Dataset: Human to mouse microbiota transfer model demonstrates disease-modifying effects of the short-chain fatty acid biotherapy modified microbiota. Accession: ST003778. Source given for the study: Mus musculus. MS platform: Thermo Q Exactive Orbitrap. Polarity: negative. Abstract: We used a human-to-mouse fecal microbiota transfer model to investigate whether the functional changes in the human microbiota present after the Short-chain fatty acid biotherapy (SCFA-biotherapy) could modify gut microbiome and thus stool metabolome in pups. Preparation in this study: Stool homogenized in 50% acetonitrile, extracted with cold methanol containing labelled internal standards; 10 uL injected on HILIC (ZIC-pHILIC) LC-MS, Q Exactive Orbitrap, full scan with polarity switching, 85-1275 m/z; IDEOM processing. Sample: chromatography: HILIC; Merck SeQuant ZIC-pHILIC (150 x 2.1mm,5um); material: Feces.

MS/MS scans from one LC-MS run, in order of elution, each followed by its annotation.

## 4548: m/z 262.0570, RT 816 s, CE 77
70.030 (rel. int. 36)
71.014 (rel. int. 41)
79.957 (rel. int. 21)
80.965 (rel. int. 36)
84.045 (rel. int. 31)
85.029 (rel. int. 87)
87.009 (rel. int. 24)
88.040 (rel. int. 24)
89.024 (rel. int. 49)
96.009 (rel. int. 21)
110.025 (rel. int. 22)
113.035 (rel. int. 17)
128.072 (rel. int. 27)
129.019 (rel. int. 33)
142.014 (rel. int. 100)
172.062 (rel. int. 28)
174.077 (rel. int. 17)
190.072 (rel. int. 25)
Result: Composition C9H12NO8-; not identified further. Estimated probability 0.95.
Assigned peaks: 70.030 C3H4NO- | 71.014 C3H3O2- | 84.045 C4H6NO- | 85.029 C4H5O2- | 87.009 C3H3O3- | 88.040 C3H6NO2- | 89.024 C3H5O3- | 96.009 C4H2NO2- | 110.025 C5H4NO2- | 128.072 C6H10NO2- | 129.019 C5H5O4- | 142.014 C5H4NO4- | 172.062 C7H10NO4- loss of C2H2O4 | 174.077 C7H12NO4- loss of C2O4 | 190.072 C7H12NO5- loss of C2O3

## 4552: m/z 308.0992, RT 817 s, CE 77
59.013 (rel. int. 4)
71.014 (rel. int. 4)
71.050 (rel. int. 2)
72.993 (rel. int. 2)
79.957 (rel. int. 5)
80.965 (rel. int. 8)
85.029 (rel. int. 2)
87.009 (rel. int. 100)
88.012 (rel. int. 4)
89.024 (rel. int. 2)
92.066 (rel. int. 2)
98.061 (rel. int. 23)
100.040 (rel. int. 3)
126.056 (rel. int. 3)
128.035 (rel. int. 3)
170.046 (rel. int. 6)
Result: Tentative: N-acetylneuraminate (C11H19NO9, [M-H]-), CC(=O)NC1C(O)CC(O)(C(=O)O)OC1C(O)C(O)CO, or a close isomer. Alternative with the same formula: Aceneuramic acid (CC(=O)NC(C(O)CC(=O)C(=O)O)C(O)C(O)C(O)CO).
Assigned peaks: 59.013 C2H3O2- | 71.050 C4H7O- | 87.009 C3H3O3- | 98.061 C5H8NO- | 100.040 C4H6NO2- | 126.056 C6H8NO2- | 170.046 C7H8NO4-

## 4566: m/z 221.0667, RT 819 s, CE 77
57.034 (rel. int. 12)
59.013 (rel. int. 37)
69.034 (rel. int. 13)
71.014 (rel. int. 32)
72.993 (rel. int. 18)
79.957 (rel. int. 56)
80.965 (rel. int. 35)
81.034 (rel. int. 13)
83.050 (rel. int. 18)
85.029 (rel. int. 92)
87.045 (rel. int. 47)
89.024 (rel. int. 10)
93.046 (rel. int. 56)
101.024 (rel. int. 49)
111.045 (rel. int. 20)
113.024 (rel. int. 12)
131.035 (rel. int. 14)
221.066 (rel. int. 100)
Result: C8H13O7-; most likely C8H14O7 as [M-H]-. No structure assigned. Estimated probability 0.99.
Assigned peaks: 57.034 C3H5O- | 59.013 C2H3O2- | 69.034 C4H5O- | 71.014 C3H3O2- | 72.993 C2HO3- | 81.034 C5H5O- | 83.050 C5H7O- | 85.029 C4H5O2- | 87.045 C4H7O2- | 89.024 C3H5O3- | 101.024 C4H5O3- | 111.045 C6H7O2- | 113.024 C5H5O3- | 131.035 C5H7O4- loss of C3H6O3 | 221.066 C8H13O7- precursor

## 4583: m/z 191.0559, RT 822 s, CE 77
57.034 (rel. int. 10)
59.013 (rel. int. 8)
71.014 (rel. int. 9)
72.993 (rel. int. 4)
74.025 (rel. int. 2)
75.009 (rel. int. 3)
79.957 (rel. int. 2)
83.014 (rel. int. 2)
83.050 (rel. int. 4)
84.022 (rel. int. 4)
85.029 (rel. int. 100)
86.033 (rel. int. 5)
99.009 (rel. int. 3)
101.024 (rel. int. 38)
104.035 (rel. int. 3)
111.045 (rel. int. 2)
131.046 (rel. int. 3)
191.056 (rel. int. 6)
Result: Composition C7H11O6-; not identified further. Estimated probability 1.00.
Assigned peaks: 57.034 C3H5O- | 59.013 C2H3O2- | 71.014 C3H3O2- | 85.029 C4H5O2- | 101.024 C4H5O3- loss of C3H6O3 | 191.056 C7H11O6- precursor

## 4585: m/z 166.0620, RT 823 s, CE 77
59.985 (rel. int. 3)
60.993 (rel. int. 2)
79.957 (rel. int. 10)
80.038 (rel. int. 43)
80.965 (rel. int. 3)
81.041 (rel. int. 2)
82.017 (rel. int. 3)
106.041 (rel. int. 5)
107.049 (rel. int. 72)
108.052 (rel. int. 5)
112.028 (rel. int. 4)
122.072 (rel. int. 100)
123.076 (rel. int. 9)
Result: C7H8N3O2-; most likely C7H9N3O2 as [M-H]-. No structure assigned. Estimated probability 1.00.
Assigned peaks: 80.038 C4H4N2-• | 106.041 C5H4N3- loss of C2H4O2 | 107.049 C5H5N3-• | 122.072 C6H8N3- loss of CO2
Structure candidates for C7H9N3O2 [M-H]-, most likely first: 14% Spinacine, O=C(O)C1Cc2[nH]cnc2CN1 | 86% none of these

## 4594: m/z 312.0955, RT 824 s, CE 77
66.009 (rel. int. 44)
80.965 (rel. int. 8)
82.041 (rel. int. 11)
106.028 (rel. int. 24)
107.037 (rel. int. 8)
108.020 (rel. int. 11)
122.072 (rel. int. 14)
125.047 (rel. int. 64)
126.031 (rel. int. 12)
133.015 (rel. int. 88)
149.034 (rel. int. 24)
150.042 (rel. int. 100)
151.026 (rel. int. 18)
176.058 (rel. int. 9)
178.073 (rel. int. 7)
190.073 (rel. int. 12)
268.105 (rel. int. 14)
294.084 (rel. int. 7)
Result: C11H14N5O6-; most likely C11H15N5O6 as [M-H]-. No structure assigned. Estimated probability 0.97.
Assigned peaks: 82.041 C3H4N3- | 106.028 C4H2N4-• | 107.037 C4H3N4- | 108.020 C4H2N3O- | 122.072 C6H8N3- | 125.047 C4H5N4O- | 126.031 C4H4N3O2- | 149.034 C5H3N5O-• | 150.042 C5H4N5O- | 151.026 C5H3N4O2- | 176.058 C7H6N5O- | 178.073 C7H8N5O- | 190.073 C8H8N5O- | 268.105 C10H14N5O4- loss of CO2 | 294.084 C11H12N5O5- loss of H2O

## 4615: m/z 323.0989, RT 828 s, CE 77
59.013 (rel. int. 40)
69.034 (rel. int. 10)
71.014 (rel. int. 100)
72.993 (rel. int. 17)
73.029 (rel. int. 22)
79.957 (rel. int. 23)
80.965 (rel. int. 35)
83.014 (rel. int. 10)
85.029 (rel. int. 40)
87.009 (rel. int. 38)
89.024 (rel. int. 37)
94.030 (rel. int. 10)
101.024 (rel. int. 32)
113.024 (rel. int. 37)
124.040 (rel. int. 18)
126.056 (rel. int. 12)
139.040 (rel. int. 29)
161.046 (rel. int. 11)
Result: C12H19O10-; most likely C12H20O10 as [M-H]-. No structure assigned. Likely class: Organooxygen compounds. Estimated probability 0.96.
Assigned peaks: 59.013 C2H3O2- | 69.034 C4H5O- | 71.014 C3H3O2- | 72.993 C2HO3- | 73.029 C3H5O2- | 83.014 C4H3O2- | 85.029 C4H5O2- | 87.009 C3H3O3- | 89.024 C3H5O3- | 101.024 C4H5O3- | 113.024 C5H5O3- | 139.040 C7H7O3- | 161.046 C6H9O5-

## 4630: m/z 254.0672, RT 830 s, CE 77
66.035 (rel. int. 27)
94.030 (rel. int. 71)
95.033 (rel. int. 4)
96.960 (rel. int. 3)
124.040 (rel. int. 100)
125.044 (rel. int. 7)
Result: C11H12NO6-; most likely C11H13NO6 as [M-H]-. No structure assigned. Estimated probability 0.96.
Assigned peaks: 66.035 C4H4N- | 94.030 C5H4NO- | 124.040 C6H6NO2-
Structure candidates for C11H13NO6 [M-H]-, most likely first: 19% O=Cc1ccc(CO)n1C(CCC(=O)O)C(=O)O (in silico) | 3% 2-(3-hydroxy-2-methyl-4-oxo-1-pyridinyl)pentanedioic acid, Cc1c(O)c(=O)ccn1C(CCC(=O)O)C(=O)O | 78% none of these
